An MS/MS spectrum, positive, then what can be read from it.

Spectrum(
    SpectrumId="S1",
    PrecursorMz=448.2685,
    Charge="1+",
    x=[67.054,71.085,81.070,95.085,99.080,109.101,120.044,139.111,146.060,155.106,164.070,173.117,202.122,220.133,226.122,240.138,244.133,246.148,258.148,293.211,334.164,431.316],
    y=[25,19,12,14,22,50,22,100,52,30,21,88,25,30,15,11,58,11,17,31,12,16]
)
Tentative composition C25H38NO6+. RT 378 s.
Annotated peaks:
m/z 334.164 C18H24NO5+ (loss of C7H14O)
m/z 293.211 C18H29O3+ (loss of C7H9NO3)
m/z 258.148 C16H20NO2+ (loss of C9H18O4)
m/z 246.148 C15H20NO2+
m/z 244.133 C15H18NO2+
m/z 240.138 C16H18NO+
m/z 226.122 C15H16NO+
m/z 220.133 C13H18NO2+
m/z 202.122 C13H16NO+
m/z 173.117 C9H17O3+
m/z 164.070 C9H10NO2+
m/z 155.106 C9H15O2+
m/z 146.060 C9H8NO+
m/z 139.111 C9H15O+
m/z 120.044 C7H6NO+
m/z 109.101 C8H13+
m/z 99.080 C6H11O+
m/z 95.085 C7H11+
m/z 81.070 C6H9+
m/z 71.085 C5H11+
m/z 67.054 C5H7+

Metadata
Species: Alternaria
Mass spectrometer: Q Exactive
Preparation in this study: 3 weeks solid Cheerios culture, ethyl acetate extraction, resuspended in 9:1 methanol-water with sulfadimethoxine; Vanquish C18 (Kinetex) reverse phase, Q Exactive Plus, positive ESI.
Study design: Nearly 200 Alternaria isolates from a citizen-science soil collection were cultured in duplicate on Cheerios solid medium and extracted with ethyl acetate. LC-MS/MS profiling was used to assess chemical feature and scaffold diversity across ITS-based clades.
Extract: ethyl acetate
Time: 3 weeks
Material: fungal culture extract
Method: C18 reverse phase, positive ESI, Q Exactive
Study: Chemical and Genetic Fungal Diversity
